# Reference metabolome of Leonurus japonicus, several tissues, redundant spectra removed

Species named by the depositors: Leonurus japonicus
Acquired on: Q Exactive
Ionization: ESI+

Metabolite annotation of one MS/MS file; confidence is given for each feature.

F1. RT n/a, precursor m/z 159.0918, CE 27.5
Peak: 132.081, Intensity: 100.0 (C9H10N+ (loss of HCN)) / Peak: 159.092, Intensity: 83.5 (precursor) / Peak: 98.976, Intensity: 30.9 / Peak: 130.065, Intensity: 24.7 (C9H8N+ (loss of CH3N)) / Peak: 142.065, Intensity: 24.1 (C10H8N+ (loss of NH3)) / Peak: 116.986, Intensity: 22.2 / Peak: 115.054, Intensity: 19.9 (C9H7+ (loss of CH4N2)) / Peak: 117.057, Intensity: 15.9 (C8H7N+•) / Peak: 134.996, Intensity: 9.8 / Peak: 56.966, Intensity: 8.8 / Peak: 133.084, Intensity: 2.7 / Peak: 118.065, Intensity: 2.5 / Peak: 98.097, Intensity: 2.2 / Peak: 131.069, Intensity: 2.1
Result: The ion is C10H11N2+.

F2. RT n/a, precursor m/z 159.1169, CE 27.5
Peak: 159.117, Intensity: 100.0 (precursor) / Peak: 144.093, Intensity: 27.2 (C11H12+•) / Peak: 131.086, Intensity: 22.8 (C10H11+ (loss of C2H4)) / Peak: 105.070, Intensity: 14.2 (C8H9+ (loss of C4H6)) / Peak: 129.070, Intensity: 13.6 (C10H9+ (loss of C2H6)) / Peak: 117.070, Intensity: 13.4 (C9H9+ (loss of C3H6)) / Peak: 119.086, Intensity: 12.4 (C9H11+ (loss of C3H4)) / Peak: 76.929, Intensity: 6.5 / Peak: 91.055, Intensity: 5.7 (C7H7+ (loss of C5H8)) / Peak: 130.078, Intensity: 4.0 (C10H10+•) / Peak: 116.986, Intensity: 3.7 / Peak: 157.101, Intensity: 3.7 / Peak: 98.976, Intensity: 3.1 / Peak: 134.997, Intensity: 2.2
Result: The ion is C12H15+.

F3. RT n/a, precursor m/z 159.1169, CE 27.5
Peak: 159.117, Intensity: 100.0 (precursor) / Peak: 131.086, Intensity: 76.3 (C10H11+ (loss of C2H4)) / Peak: 117.070, Intensity: 30.2 (C9H9+ (loss of C3H6)) / Peak: 144.093, Intensity: 20.7 (C11H12+•) / Peak: 105.070, Intensity: 19.1 (C8H9+ (loss of C4H6)) / Peak: 130.078, Intensity: 18.6 (C10H10+•) / Peak: 129.070, Intensity: 18.3 (C10H9+ (loss of C2H6)) / Peak: 91.055, Intensity: 16.7 (C7H7+ (loss of C5H8)) / Peak: 119.086, Intensity: 10.1 (C9H11+ (loss of C3H4)) / Peak: 115.055, Intensity: 5.0 (C9H7+ (loss of C3H8)) / Peak: 157.101, Intensity: 4.8 / Peak: 67.055, Intensity: 2.9 / Peak: 116.062, Intensity: 2.3 / Peak: 132.089, Intensity: 1.8
Result: The ion is C12H15+.

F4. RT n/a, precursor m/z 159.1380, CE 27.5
Peak: 71.086, Intensity: 100.0 (C5H11+ (loss of C4H8O2)) / Peak: 141.127, Intensity: 93.6 (C9H17O+ (loss of H2O)) / Peak: 71.050, Intensity: 69.2 (C4H7O+ (loss of C5H12O)) / Peak: 99.081, Intensity: 52.7 (C6H11O+ (loss of C3H8O)) / Peak: 91.055, Intensity: 27.3 / Peak: 81.071, Intensity: 25.4 (C6H9+ (loss of C3H10O2)) / Peak: 144.057, Intensity: 19.6 / Peak: 116.062, Intensity: 14.9 / Peak: 131.086, Intensity: 14.9 / Peak: 67.055, Intensity: 9.3 (C5H7+ (loss of C4H12O2)) / Peak: 129.070, Intensity: 9.3 / Peak: 115.054, Intensity: 8.5 / Peak: 103.055, Intensity: 6.2 / Peak: 98.976, Intensity: 5.8
Result: Likely formula C9H18O2 ([M+H]+, ion C9H19O2+).
Structure candidates for C9H18O2 [M+H]+, most likely first: 33% 1-hydroxynonan-4-one, CCCCCC(=O)CCCO; 4% 1-hydroxy-7-methyloctan-4-one, CC(C)CCC(=O)CCCO; 63% none of these

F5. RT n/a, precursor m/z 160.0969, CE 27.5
Peak: 160.097, Intensity: 100.0 (precursor) / Peak: 98.097, Intensity: 29.6 (C6H12N+ (loss of CH2O3)) / Peak: 83.074, Intensity: 4.4 / Peak: 58.066, Intensity: 4.1 (C3H8N+) / Peak: 119.019, Intensity: 3.0 / Peak: 142.087, Intensity: 2.5 (C7H12NO2+ (loss of H2O)) / Peak: 116.047, Intensity: 2.4 / Peak: 142.035, Intensity: 1.3 / Peak: 101.009, Intensity: 1.1 / Peak: 82.066, Intensity: 0.8 / Peak: 137.030, Intensity: 0.8 / Peak: 88.076, Intensity: 0.7 / Peak: 72.081, Intensity: 0.6 / Peak: 99.100, Intensity: 0.6
Result: The ion is C7H14NO3+.
Structure candidates, most likely first: 22% 3-hydroxy-1,1-dimethylpyrrolidin-1-ium-2-carboxylate, C[N+]1(C)CCC(O)C1C(=O)[O-] as [M+H]+; 6% 4-hydroxy-1,1-dimethyl-3-pyrrolidin-1-iumcarboxylic acid, C[N+]1(C)CC(O)C(C(=O)O)C1 as [M]+; 5% Betonicine, C[N+]1(C)CC(O)CC1C(=O)O as [M+H]+; 67% none of these

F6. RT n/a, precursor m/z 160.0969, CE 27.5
Peak: 160.097, Intensity: 100.0 (precursor) / Peak: 98.097, Intensity: 29.6 (C6H12N+ (loss of CH2O3)) / Peak: 83.074, Intensity: 4.4 / Peak: 58.066, Intensity: 4.1 (C3H8N+) / Peak: 119.019, Intensity: 3.0 / Peak: 142.087, Intensity: 2.5 (C7H12NO2+ (loss of H2O)) / Peak: 116.047, Intensity: 2.4 / Peak: 142.035, Intensity: 1.3 / Peak: 101.009, Intensity: 1.1 / Peak: 82.066, Intensity: 0.8 / Peak: 137.030, Intensity: 0.8 / Peak: 88.076, Intensity: 0.7 / Peak: 72.081, Intensity: 0.6 / Peak: 99.100, Intensity: 0.6
Result: The ion is C7H14NO3+.
Structure candidates, most likely first: 22% 3-hydroxy-1,1-dimethylpyrrolidin-1-ium-2-carboxylate, C[N+]1(C)CCC(O)C1C(=O)[O-] as [M+H]+; 6% 4-hydroxy-1,1-dimethyl-3-pyrrolidin-1-iumcarboxylic acid, C[N+]1(C)CC(O)C(C(=O)O)C1 as [M]+; 5% Betonicine, C[N+]1(C)CC(O)CC1C(=O)O as [M+H]+; 67% none of these

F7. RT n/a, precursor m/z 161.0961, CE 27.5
Peak: 161.096, Intensity: 100.0 (precursor) / Peak: 105.070, Intensity: 84.0 (C8H9+ (loss of C3H4O)) / Peak: 133.101, Intensity: 54.9 (C10H13+ (loss of CO)) / Peak: 119.049, Intensity: 28.6 (C8H7O+ (loss of C3H6)) / Peak: 91.055, Intensity: 23.3 (C7H7+ (loss of C4H6O)) / Peak: 146.073, Intensity: 18.2 (C10H10O+•) / Peak: 119.086, Intensity: 14.1 (C9H11+ (loss of C2H2O)) / Peak: 131.086, Intensity: 8.1 (C10H11+ (loss of CH2O)) / Peak: 121.065, Intensity: 7.9 (C8H9O+ (loss of C3H4)) / Peak: 143.085, Intensity: 7.7 (C11H11+ (loss of H2O)) / Peak: 133.065, Intensity: 7.0 (C9H9O+ (loss of C2H4)) / Peak: 128.062, Intensity: 6.3 / Peak: 93.070, Intensity: 6.1 (C7H9+ (loss of C4H4O)) / Peak: 79.055, Intensity: 4.4 (C6H7+ (loss of C5H6O))
Result: The ion is C11H13O+.
Structure candidates for C11H14O2 [M+H-H2O]+, most likely first: 8% 2-hydroxy-2-methyl-5,6,7,8-tetrahydronaphthalen-1-one, CC1(O)C=CC2=C(CCCC2)C1=O; 6% 5-(cyclopenten-1-yl)-4-hydroxy-4-methylcyclopent-2-en-1-one, CC1(O)C=CC(=O)C1C1=CCCC1; 86% none of these

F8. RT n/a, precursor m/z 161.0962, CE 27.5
Peak: 161.096, Intensity: 100.0 (precursor) / Peak: 105.070, Intensity: 48.9 (C8H9+ (loss of C3H4O)) / Peak: 146.073, Intensity: 34.9 (C10H10O+•) / Peak: 133.101, Intensity: 23.4 (C10H13+ (loss of CO)) / Peak: 121.065, Intensity: 22.0 (C8H9O+ (loss of C3H4)) / Peak: 91.055, Intensity: 6.1 (C7H7+ (loss of C4H6O)) / Peak: 145.065, Intensity: 6.1 (C10H9O+ (loss of CH4)) / Peak: 131.049, Intensity: 5.7 (C9H7O+ (loss of C2H6)) / Peak: 133.065, Intensity: 4.9 (C9H9O+ (loss of C2H4)) / Peak: 93.070, Intensity: 4.6 (C7H9+ (loss of C4H4O)) / Peak: 128.062, Intensity: 4.5 / Peak: 143.085, Intensity: 3.8 (C11H11+ (loss of H2O)) / Peak: 119.086, Intensity: 3.2 (C9H11+ (loss of C2H2O)) / Peak: 131.086, Intensity: 2.4 (C10H11+ (loss of CH2O))
Result: The ion is C11H13O+.

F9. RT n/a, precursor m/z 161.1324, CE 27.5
Peak: 105.070, Intensity: 100.0 (C8H9+ (loss of C4H8)) / Peak: 119.086, Intensity: 91.5 (C9H11+ (loss of C3H6)) / Peak: 161.132, Intensity: 90.8 (precursor) / Peak: 133.101, Intensity: 50.0 (C10H13+ (loss of C2H4)) / Peak: 91.055, Intensity: 24.3 (C7H7+ (loss of C5H10)) / Peak: 81.070, Intensity: 16.6 (C6H9+ (loss of C6H8)) / Peak: 93.070, Intensity: 10.1 (C7H9+ (loss of C5H8)) / Peak: 67.055, Intensity: 8.4 (C5H7+ (loss of C7H10)) / Peak: 79.055, Intensity: 7.3 (C6H7+ (loss of C6H10)) / Peak: 117.070, Intensity: 6.9 (C9H9+ (loss of C3H8)) / Peak: 69.071, Intensity: 6.0 (C5H9+ (loss of C7H8)) / Peak: 55.055, Intensity: 5.6 (C4H7+) / Peak: 131.086, Intensity: 4.7 (C10H11+ (loss of C2H6)) / Peak: 133.065, Intensity: 4.3
Result: The ion is C12H17+.

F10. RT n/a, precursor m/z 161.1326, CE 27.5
Peak: 119.086, Intensity: 100.0 (C9H11+ (loss of C3H6)) / Peak: 105.070, Intensity: 14.2 (C8H9+ (loss of C4H8)) / Peak: 161.133, Intensity: 9.6 (precursor) / Peak: 133.101, Intensity: 6.6 (C10H13+ (loss of C2H4)) / Peak: 91.055, Intensity: 6.2 (C7H7+ (loss of C5H10)) / Peak: 120.089, Intensity: 2.7 / Peak: 117.070, Intensity: 2.2
Result: The ion is C12H17+.

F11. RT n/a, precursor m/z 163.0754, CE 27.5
Peak: 135.080, Intensity: 100.0 (C9H11O+ (loss of CO)) / Peak: 107.086, Intensity: 79.8 (C8H11+ (loss of C2O2)) / Peak: 163.075, Intensity: 63.5 (precursor) / Peak: 79.055, Intensity: 61.1 (C6H7+ (loss of C4H4O2)) / Peak: 91.055, Intensity: 57.1 (C7H7+ (loss of C3H4O2)) / Peak: 117.070, Intensity: 27.8 (C9H9+ (loss of CH2O2)) / Peak: 105.070, Intensity: 23.5 (C8H9+ (loss of C2H2O2)) / Peak: 115.054, Intensity: 20.6 (C9H7+ (loss of CH4O2)) / Peak: 109.065, Intensity: 13.5 (C7H9O+ (loss of C3H2O)) / Peak: 55.019, Intensity: 13.2 (C3H3O+) / Peak: 93.070, Intensity: 9.6 (C7H9+ (loss of C3H2O2)) / Peak: 119.061, Intensity: 8.0 / Peak: 107.049, Intensity: 7.2 (C7H7O+ (loss of C3H4O)) / Peak: 81.071, Intensity: 5.4 (C6H9+ (loss of C4H2O2))
Result: The ion is C10H11O2+.

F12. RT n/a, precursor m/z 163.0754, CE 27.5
Peak: 163.075, Intensity: 100.0 (precursor) / Peak: 107.086, Intensity: 75.5 (C8H11+ (loss of C2O2)) / Peak: 79.055, Intensity: 55.9 (C6H7+ (loss of C4H4O2)) / Peak: 135.080, Intensity: 53.3 (C9H11O+ (loss of CO)) / Peak: 91.055, Intensity: 29.9 (C7H7+ (loss of C3H4O2)) / Peak: 135.044, Intensity: 17.5 (C8H7O2+ (loss of C2H4)) / Peak: 105.070, Intensity: 15.2 (C8H9+ (loss of C2H2O2)) / Peak: 93.070, Intensity: 12.8 (C7H9+ (loss of C3H2O2)) / Peak: 117.070, Intensity: 11.8 (C9H9+ (loss of CH2O2)) / Peak: 89.039, Intensity: 9.9 (C7H5+ (loss of C3H6O2)) / Peak: 117.034, Intensity: 8.6 (C8H5O+ (loss of C2H6O)) / Peak: 109.065, Intensity: 7.0 (C7H9O+ (loss of C3H2O)) / Peak: 145.028, Intensity: 6.3 / Peak: 95.049, Intensity: 6.1 (C6H7O+ (loss of C4H4O))
Result: The ion is C10H11O2+.

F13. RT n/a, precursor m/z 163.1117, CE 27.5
Peak: 107.086, Intensity: 100.0 (C8H11+ (loss of C3H4O)) / Peak: 163.112, Intensity: 88.1 (precursor) / Peak: 145.101, Intensity: 86.2 (C11H13+ (loss of H2O)) / Peak: 135.117, Intensity: 50.2 (C10H15+ (loss of CO)) / Peak: 93.070, Intensity: 45.2 (C7H9+ (loss of C4H6O)) / Peak: 105.070, Intensity: 42.0 (C8H9+ (loss of C3H6O)) / Peak: 121.101, Intensity: 30.1 (C9H13+ (loss of C2H2O)) / Peak: 121.065, Intensity: 24.0 (C8H9O+ (loss of C3H6)) / Peak: 91.055, Intensity: 22.0 (C7H7+ (loss of C4H8O)) / Peak: 69.034, Intensity: 21.8 (C4H5O+ (loss of C7H10)) / Peak: 130.078, Intensity: 19.4 (C10H10+•) / Peak: 117.070, Intensity: 14.0 (C9H9+ (loss of C2H6O)) / Peak: 119.086, Intensity: 13.9 (C9H11+ (loss of C2H4O)) / Peak: 79.055, Intensity: 10.5 (C6H7+ (loss of C5H8O))
Result: The ion is C11H15O+.

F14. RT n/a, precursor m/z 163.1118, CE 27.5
Peak: 107.086, Intensity: 100.0 (C8H11+ (loss of C3H4O)) / Peak: 145.101, Intensity: 87.5 (C11H13+ (loss of H2O)) / Peak: 163.112, Intensity: 78.4 (precursor) / Peak: 135.117, Intensity: 56.7 (C10H15+ (loss of CO)) / Peak: 93.070, Intensity: 44.8 (C7H9+ (loss of C4H6O)) / Peak: 105.070, Intensity: 43.6 (C8H9+ (loss of C3H6O)) / Peak: 121.101, Intensity: 34.1 (C9H13+ (loss of C2H2O)) / Peak: 91.055, Intensity: 30.0 (C7H7+ (loss of C4H8O)) / Peak: 69.034, Intensity: 27.3 (C4H5O+ (loss of C7H10)) / Peak: 121.065, Intensity: 20.7 (C8H9O+ (loss of C3H6)) / Peak: 130.078, Intensity: 19.8 (C10H10+•) / Peak: 117.070, Intensity: 15.0 (C9H9+ (loss of C2H6O)) / Peak: 119.086, Intensity: 14.4 (C9H11+ (loss of C2H4O)) / Peak: 79.055, Intensity: 14.2 (C6H7+ (loss of C5H8O))
Result: The ion is C11H15O+.

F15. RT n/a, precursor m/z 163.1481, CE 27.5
Peak: 107.086, Intensity: 100.0 (C8H11+ (loss of C4H8)) / Peak: 121.101, Intensity: 48.5 (C9H13+ (loss of C3H6)) / Peak: 93.070, Intensity: 41.9 (C7H9+ (loss of C5H10)) / Peak: 135.117, Intensity: 28.9 (C10H15+ (loss of C2H4)) / Peak: 163.148, Intensity: 24.9 (precursor) / Peak: 105.070, Intensity: 22.7 (C8H9+ (loss of C4H10)) / Peak: 79.055, Intensity: 20.9 (C6H7+ (loss of C6H12)) / Peak: 135.044, Intensity: 20.7 / Peak: 91.055, Intensity: 20.6 (C7H7+ (loss of C5H12)) / Peak: 145.101, Intensity: 19.9 / Peak: 69.071, Intensity: 15.5 (C5H9+ (loss of C7H10)) / Peak: 89.039, Intensity: 12.6 / Peak: 117.034, Intensity: 10.5 / Peak: 119.086, Intensity: 9.6 (C9H11+ (loss of C3H8))
Result: The ion is C12H19+.

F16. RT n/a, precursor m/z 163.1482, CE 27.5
Peak: 121.101, Intensity: 100.0 (C9H13+ (loss of C3H6)) / Peak: 93.070, Intensity: 85.5 (C7H9+ (loss of C5H10)) / Peak: 163.148, Intensity: 82.4 (precursor) / Peak: 79.055, Intensity: 81.2 (C6H7+ (loss of C6H12)) / Peak: 107.086, Intensity: 80.7 (C8H11+ (loss of C4H8)) / Peak: 95.086, Intensity: 61.6 (C7H11+ (loss of C5H8)) / Peak: 81.071, Intensity: 54.5 (C6H9+ (loss of C6H10)) / Peak: 67.055, Intensity: 33.3 (C5H7+ (loss of C7H12)) / Peak: 69.071, Intensity: 18.7 (C5H9+ (loss of C7H10)) / Peak: 55.055, Intensity: 16.4 (C4H7+) / Peak: 91.055, Intensity: 16.2 (C7H7+ (loss of C5H12)) / Peak: 135.117, Intensity: 13.2 (C10H15+ (loss of C2H4)) / Peak: 83.086, Intensity: 10.4 (C6H11+ (loss of C6H8)) / Peak: 130.065, Intensity: 10.0
Result: The ion is C12H19+.

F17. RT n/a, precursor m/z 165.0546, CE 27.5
Peak: 147.044, Intensity: 100.0 (C9H7O2+ (loss of H2O)) / Peak: 137.060, Intensity: 93.9 (C8H9O2+ (loss of CO)) / Peak: 91.055, Intensity: 90.9 (C7H7+ (loss of C2H2O3)) / Peak: 81.071, Intensity: 89.1 (C6H9+ (loss of C3O3)) / Peak: 109.065, Intensity: 88.6 (C7H9O+ (loss of C2O2)) / Peak: 165.055, Intensity: 68.5 (precursor) / Peak: 119.049, Intensity: 51.4 (C8H7O+ (loss of CH2O2)) / Peak: 79.055, Intensity: 32.2 (C6H7+ (loss of C3H2O3)) / Peak: 95.050, Intensity: 18.7 (C6H7O+ (loss of C3H2O2)) / Peak: 65.039, Intensity: 17.0 (C5H5+) / Peak: 81.034, Intensity: 15.1 / Peak: 69.034, Intensity: 11.3 / Peak: 53.039, Intensity: 7.0 (C4H5+) / Peak: 55.019, Intensity: 6.6
Result: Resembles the [M+H-H2O]+ spectrum of Caffeic acid (O=C(O)C=Cc1ccc(O)c(O)c1, m/z 163.0390); the precursor differs by +H2. Ion formula C9H9O3+. Reads as two more hydrogens (a reduced form). Treat the relationship as a lead only.

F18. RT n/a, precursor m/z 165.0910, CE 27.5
Peak: 109.101, Intensity: 100.0 (C8H13+ (loss of C2O2)) / Peak: 119.019, Intensity: 81.3 / Peak: 142.035, Intensity: 53.0 / Peak: 137.096, Intensity: 45.1 (C9H13O+ (loss of CO)) / Peak: 67.055, Intensity: 39.8 (C5H7+ (loss of C5H6O2)) / Peak: 137.029, Intensity: 28.7 / Peak: 101.009, Intensity: 19.7 / Peak: 160.045, Intensity: 17.0 / Peak: 95.086, Intensity: 14.7 (C7H11+ (loss of C3H2O2)) / Peak: 165.091, Intensity: 14.0 (precursor) / Peak: 81.071, Intensity: 11.2 (C6H9+ (loss of C4H4O2)) / Peak: 95.050, Intensity: 5.6 (C6H7O+ (loss of C4H6O)) / Peak: 55.055, Intensity: 4.7 (C4H7+) / Peak: 119.086, Intensity: 4.5 (C9H11+ (loss of CH2O2))
Result: The ion is C10H13O2+.

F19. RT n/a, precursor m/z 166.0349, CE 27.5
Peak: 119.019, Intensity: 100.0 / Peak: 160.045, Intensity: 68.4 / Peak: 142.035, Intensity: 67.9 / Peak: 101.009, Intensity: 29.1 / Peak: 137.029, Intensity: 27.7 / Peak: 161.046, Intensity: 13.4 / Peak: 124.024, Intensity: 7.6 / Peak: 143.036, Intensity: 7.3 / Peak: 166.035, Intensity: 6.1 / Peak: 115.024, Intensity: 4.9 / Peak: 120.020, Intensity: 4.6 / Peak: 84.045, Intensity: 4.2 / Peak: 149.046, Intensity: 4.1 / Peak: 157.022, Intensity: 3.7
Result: Unassigned.

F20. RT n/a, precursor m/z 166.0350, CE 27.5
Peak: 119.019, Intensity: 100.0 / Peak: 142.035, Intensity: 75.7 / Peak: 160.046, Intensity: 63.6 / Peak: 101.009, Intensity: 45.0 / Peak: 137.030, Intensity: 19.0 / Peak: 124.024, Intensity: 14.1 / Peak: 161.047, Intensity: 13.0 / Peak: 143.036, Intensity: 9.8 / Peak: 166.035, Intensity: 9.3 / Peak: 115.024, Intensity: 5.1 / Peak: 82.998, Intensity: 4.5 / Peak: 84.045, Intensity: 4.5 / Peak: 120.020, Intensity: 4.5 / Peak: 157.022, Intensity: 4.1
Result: No annotation.

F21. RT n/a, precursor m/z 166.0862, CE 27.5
Peak: 120.081, Intensity: 100.0 (C8H10N+ (loss of CH2O2)) / Peak: 103.055, Intensity: 11.5 (C8H7+ (loss of CH5NO2)) / Peak: 93.070, Intensity: 2.8 (C7H9+ (loss of C2H3NO2)) / Peak: 107.050, Intensity: 2.4 (C7H7O+ (loss of C2H5NO)) / Peak: 131.049, Intensity: 2.4 (C9H7O+ (loss of H2O + NH3)) / Peak: 121.084, Intensity: 2.1
Result: [M+H]+ of Phenylalanine (C9H11NO2); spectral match. NC(Cc1ccccc1)C(=O)O Isomers are not excluded. Belongs to Carboxylic acids and derivatives.

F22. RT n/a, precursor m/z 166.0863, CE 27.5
Peak: 120.081, Intensity: 100.0 (C8H10N+ (loss of CH2O2)) / Peak: 103.055, Intensity: 11.7 (C8H7+ (loss of CH5NO2)) / Peak: 93.070, Intensity: 2.5 (C7H9+ (loss of C2H3NO2)) / Peak: 107.049, Intensity: 2.0 (C7H7O+ (loss of C2H5NO)) / Peak: 121.084, Intensity: 2.0
Result: [M+H]+, C9H11NO2, NC(Cc1ccccc1)C(=O)O, Phenylalanine [level 2]

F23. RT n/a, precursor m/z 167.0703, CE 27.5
Peak: 167.070, Intensity: 100.0 (precursor) / Peak: 93.070, Intensity: 74.3 (C7H9+ (loss of C2H2O3)) / Peak: 121.065, Intensity: 58.7 (C8H9O+ (loss of CH2O2)) / Peak: 149.060, Intensity: 42.8 (C9H9O2+ (loss of H2O)) / Peak: 91.055, Intensity: 38.8 (C7H7+ (loss of C2H4O3)) / Peak: 121.017, Intensity: 38.0 / Peak: 95.050, Intensity: 29.2 (C6H7O+ (loss of C3H4O2)) / Peak: 79.055, Intensity: 28.3 (C6H7+ (loss of C3H4O3)) / Peak: 107.086, Intensity: 27.4 / Peak: 121.101, Intensity: 25.2 / Peak: 124.052, Intensity: 22.7 (C7H8O2+•) / Peak: 123.081, Intensity: 19.3 (C8H11O+ (loss of CO2)) / Peak: 144.032, Intensity: 17.7 / Peak: 67.055, Intensity: 14.9 (C5H7+)
Result: The ion is C9H11O3+.

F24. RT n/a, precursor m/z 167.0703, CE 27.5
Peak: 81.034, Intensity: 100.0 (C5H5O+ (loss of C4H6O2)) / Peak: 149.060, Intensity: 26.8 (C9H9O2+ (loss of H2O)) / Peak: 121.065, Intensity: 26.4 (C8H9O+ (loss of CH2O2)) / Peak: 109.029, Intensity: 16.6 (C6H5O2+ (loss of C3H6O)) / Peak: 93.070, Intensity: 16.4 (C7H9+ (loss of C2H2O3)) / Peak: 79.055, Intensity: 10.6 (C6H7+ (loss of C3H4O3)) / Peak: 95.050, Intensity: 9.5 (C6H7O+ (loss of C3H4O2)) / Peak: 91.055, Intensity: 7.5 (C7H7+ (loss of C2H4O3)) / Peak: 97.065, Intensity: 6.3 (C6H9O+ (loss of C3H2O2)) / Peak: 167.070, Intensity: 6.2 (precursor) / Peak: 107.049, Intensity: 5.2 (C7H7O+ (loss of C2H4O2)) / Peak: 125.060, Intensity: 5.2 (C7H9O2+ (loss of C2H2O)) / Peak: 105.045, Intensity: 3.0 / Peak: 53.039, Intensity: 2.5
Result: The ion is C9H11O3+.

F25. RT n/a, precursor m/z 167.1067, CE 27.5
Peak: 121.101, Intensity: 100.0 (C9H13+ (loss of CH2O2)) / Peak: 93.070, Intensity: 49.9 (C7H9+ (loss of C3H6O2)) / Peak: 81.071, Intensity: 31.9 (C6H9+ (loss of C4H6O2)) / Peak: 79.055, Intensity: 18.4 (C6H7+ (loss of C4H8O2)) / Peak: 105.070, Intensity: 17.5 (C8H9+ (loss of C2H6O2)) / Peak: 95.086, Intensity: 14.9 (C7H11+ (loss of C3H4O2)) / Peak: 139.112, Intensity: 12.6 / Peak: 111.081, Intensity: 11.6 (C7H11O+ (loss of C3H4O)) / Peak: 123.117, Intensity: 10.3 / Peak: 91.055, Intensity: 9.1 (C7H7+ (loss of C3H8O2)) / Peak: 107.086, Intensity: 7.1 (C8H11+ (loss of C2H4O2)) / Peak: 167.107, Intensity: 7.1 (precursor) / Peak: 149.096, Intensity: 6.4 (C10H13O+ (loss of H2O)) / Peak: 125.060, Intensity: 6.1 (C7H9O2+ (loss of C3H6))
Result: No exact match. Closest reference: FA 9:2 ([M+H]+ 155.1067), shifted by +12.0000 (+C). Likely C10H14O2, observed as [M+H]+. The formula is firmer than the structure.

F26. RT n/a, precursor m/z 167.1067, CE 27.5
Peak: 167.107, Intensity: 100.0 (precursor) / Peak: 124.052, Intensity: 77.6 (C7H8O2+•) / Peak: 121.017, Intensity: 44.6 / Peak: 95.050, Intensity: 37.8 (C6H7O+ (loss of C4H8O)) / Peak: 123.081, Intensity: 30.1 (C8H11O+ (loss of C2H4O)) / Peak: 144.032, Intensity: 29.2 / Peak: 121.101, Intensity: 29.1 (C9H13+ (loss of CH2O2)) / Peak: 95.086, Intensity: 26.2 (C7H11+ (loss of C3H4O2)) / Peak: 93.070, Intensity: 22.5 (C7H9+ (loss of C3H6O2)) / Peak: 79.055, Intensity: 22.1 (C6H7+ (loss of C4H8O2)) / Peak: 97.065, Intensity: 21.2 (C6H9O+ (loss of C4H6O)) / Peak: 139.027, Intensity: 16.4 / Peak: 125.060, Intensity: 16.2 (C7H9O2+ (loss of C3H6)) / Peak: 71.050, Intensity: 14.3 (C4H7O+ (loss of C6H8O))
Result: Likely formula C10H14O2 ([M+H]+, ion C10H15O2+).

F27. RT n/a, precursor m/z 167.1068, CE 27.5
Peak: 93.070, Intensity: 100.0 (C7H9+ (loss of C3H6O2)) / Peak: 121.101, Intensity: 50.4 (C9H13+ (loss of CH2O2)) / Peak: 79.055, Intensity: 50.3 (C6H7+ (loss of C4H8O2)) / Peak: 81.071, Intensity: 41.5 (C6H9+ (loss of C4H6O2)) / Peak: 91.055, Intensity: 38.1 (C7H7+ (loss of C3H8O2)) / Peak: 167.107, Intensity: 36.8 (precursor) / Peak: 107.086, Intensity: 34.2 (C8H11+ (loss of C2H4O2)) / Peak: 131.086, Intensity: 30.7 (C10H11+ (loss of 2 H2O)) / Peak: 95.086, Intensity: 28.5 (C7H11+ (loss of C3H4O2)) / Peak: 149.096, Intensity: 28.0 (C10H13O+ (loss of H2O)) / Peak: 119.086, Intensity: 26.0 (C9H11+ (loss of CH4O2)) / Peak: 105.070, Intensity: 20.9 (C8H9+ (loss of C2H6O2)) / Peak: 67.055, Intensity: 14.7 (C5H7+) / Peak: 111.081, Intensity: 11.7 (C7H11O+ (loss of C3H4O))
Result: Likely formula C10H14O2 ([M+H]+, ion C10H15O2+).
Structure candidates for C10H14O2 [M+H]+, most likely first: 7% Nepetalactone, CC1=COC(=O)C2C(C)CCC12; 7% 3-propan-2-ylidene-5-prop-1-en-2-yloxolan-2-one, C=C(C)C1CC(=C(C)C)C(=O)O1; 4% Mintlactone, CC1=C2CCC(C)CC2OC1=O; 4% 2,4-dimethyl-3-(2-methylprop-1-enyl)-2H-furan-5-one, CC(C)=CC1=C(C)C(=O)OC1C; 78% none of these

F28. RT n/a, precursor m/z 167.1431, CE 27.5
Peak: 83.050, Intensity: 100.0 (C5H7O+ (loss of C6H12)) / Peak: 55.055, Intensity: 80.0 (C4H7+) / Peak: 93.070, Intensity: 54.4 (C7H9+ (loss of C4H10O)) / Peak: 121.101, Intensity: 45.1 (C9H13+ (loss of C2H6O)) / Peak: 167.143, Intensity: 32.5 (precursor) / Peak: 83.086, Intensity: 29.4 (C6H11+ (loss of C5H8O)) / Peak: 111.081, Intensity: 28.7 (C7H11O+ (loss of C4H8)) / Peak: 81.071, Intensity: 28.1 (C6H9+ (loss of C5H10O)) / Peak: 107.086, Intensity: 24.9 (C8H11+ (loss of C3H8O)) / Peak: 69.034, Intensity: 24.3 (C4H5O+ (loss of C7H14)) / Peak: 79.055, Intensity: 20.5 (C6H7+ (loss of C5H12O)) / Peak: 109.102, Intensity: 15.9 (C8H13+ (loss of C3H6O)) / Peak: 67.055, Intensity: 15.3 (C5H7+) / Peak: 125.096, Intensity: 13.6 (C8H13O+ (loss of C3H6))
Result: Likely formula C11H18O ([M+H]+, ion C11H19O+).

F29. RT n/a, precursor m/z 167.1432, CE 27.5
Peak: 93.070, Intensity: 100.0 (C7H9+ (loss of C4H10O)) / Peak: 97.029, Intensity: 86.9 / Peak: 83.050, Intensity: 86.7 (C5H7O+ (loss of C6H12)) / Peak: 55.055, Intensity: 83.1 (C4H7+) / Peak: 121.101, Intensity: 69.0 (C9H13+ (loss of C2H6O)) / Peak: 69.034, Intensity: 65.3 (C4H5O+ (loss of C7H14)) / Peak: 79.055, Intensity: 47.3 (C6H7+ (loss of C5H12O)) / Peak: 81.071, Intensity: 33.7 (C6H9+ (loss of C5H10O)) / Peak: 67.055, Intensity: 30.4 (C5H7+) / Peak: 107.086, Intensity: 30.4 (C8H11+ (loss of C3H8O)) / Peak: 91.055, Intensity: 30.1 (C7H7+ (loss of C4H12O)) / Peak: 149.096, Intensity: 29.1 / Peak: 95.086, Intensity: 28.8 (C7H11+ (loss of C4H8O)) / Peak: 83.086, Intensity: 26.9 (C6H11+ (loss of C5H8O))
Result: Likely formula C11H18O ([M+H]+, ion C11H19O+).

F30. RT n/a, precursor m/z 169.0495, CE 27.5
Peak: 141.054, Intensity: 100.0 (C7H9O3+ (loss of CO)) / Peak: 169.049, Intensity: 42.6 (precursor) / Peak: 126.031, Intensity: 32.1 (C6H6O3+•) / Peak: 111.008, Intensity: 26.2 (C5H3O3+ (loss of C3H6O)) / Peak: 111.044, Intensity: 6.5 (C6H7O2+ (loss of C2H2O2)) / Peak: 65.039, Intensity: 5.2 (C5H5+) / Peak: 115.054, Intensity: 5.0 / Peak: 68.998, Intensity: 3.6 / Peak: 98.037, Intensity: 3.3 / Peak: 142.067, Intensity: 2.6 / Peak: 93.034, Intensity: 2.0
Result: The ion is C8H9O4+.

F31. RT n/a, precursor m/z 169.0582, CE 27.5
Peak: 151.048, Intensity: 100.0 (C5H8N2NaO2+ (loss of H2O)) / Peak: 152.032, Intensity: 35.4 (C5H7NNaO3+ (loss of NH3)) / Peak: 124.037, Intensity: 9.0 (C4H7NNaO2+ (loss of CH3NO)) / Peak: 169.059, Intensity: 7.2 (precursor) / Peak: 95.950, Intensity: 2.8 / Peak: 111.949, Intensity: 2.8
Result: C5H10N2O3, seen as [M+Na]+; assigned to Glutamine, NC(=O)CCC(N)C(=O)O. Likely class: Carboxylic acids and derivatives.
Structure candidates for C5H10N2O3 [M+Na]+, most likely first: 94% Glutamine, NC(=O)CCC(N)C(=O)O; 6% none of these

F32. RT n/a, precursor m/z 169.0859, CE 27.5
Peak: 95.086, Intensity: 100.0 (C7H11+ (loss of C2H2O3)) / Peak: 67.055, Intensity: 35.2 (C5H7+) / Peak: 81.071, Intensity: 31.7 (C6H9+ (loss of C3H4O3)) / Peak: 105.070, Intensity: 22.8 (C8H9+ (loss of CH2O2 + H2O)) / Peak: 123.081, Intensity: 22.3 (C8H11O+ (loss of CH2O2)) / Peak: 109.065, Intensity: 17.9 (C7H9O+ (loss of C2H4O2)) / Peak: 79.055, Intensity: 14.7 (C6H7+ (loss of C3H6O3)) / Peak: 93.070, Intensity: 12.8 (C7H9+ (loss of C2H4O3)) / Peak: 151.075, Intensity: 12.6 (C9H11O2+ (loss of H2O)) / Peak: 91.055, Intensity: 10.5 (C7H7+ (loss of C2H6O3)) / Peak: 55.055, Intensity: 9.7 (C4H7+) / Peak: 107.086, Intensity: 6.4 (C8H11+ (loss of CH2O3)) / Peak: 133.065, Intensity: 5.6 (C9H9O+ (loss of 2 H2O)) / Peak: 95.050, Intensity: 4.3 (C6H7O+ (loss of C3H6O2))
Result: The ion is C9H13O3+.

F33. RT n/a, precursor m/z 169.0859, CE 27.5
Peak: 95.086, Intensity: 100.0 (C7H11+ (loss of C2H2O3)) / Peak: 67.055, Intensity: 28.2 (C5H7+) / Peak: 81.071, Intensity: 25.3 (C6H9+ (loss of C3H4O3)) / Peak: 105.070, Intensity: 20.3 (C8H9+ (loss of CH2O2 + H2O)) / Peak: 123.081, Intensity: 18.6 (C8H11O+ (loss of CH2O2)) / Peak: 109.065, Intensity: 16.4 (C7H9O+ (loss of C2H4O2)) / Peak: 93.070, Intensity: 13.7 (C7H9+ (loss of C2H4O3)) / Peak: 79.055, Intensity: 13.1 (C6H7+ (loss of C3H6O3)) / Peak: 151.075, Intensity: 13.0 (C9H11O2+ (loss of H2O)) / Peak: 65.039, Intensity: 8.3 (C5H5+) / Peak: 111.044, Intensity: 7.9 (C6H7O2+ (loss of C3H6O)) / Peak: 91.055, Intensity: 7.3 (C7H7+ (loss of C2H6O3)) / Peak: 55.055, Intensity: 6.5 (C4H7+) / Peak: 133.065, Intensity: 5.0 (C9H9O+ (loss of 2 H2O))
Result: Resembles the [M+H]+ spectrum of Terrein (CCCC1CC(=O)C(=O)C1=O, m/z 155.0703); the precursor differs by +CH2. That gives C9H12O3 ([M+H]+). Probably one more CH2 (methylated form or homolog); the site is not known. The formula is firmer than the structure.
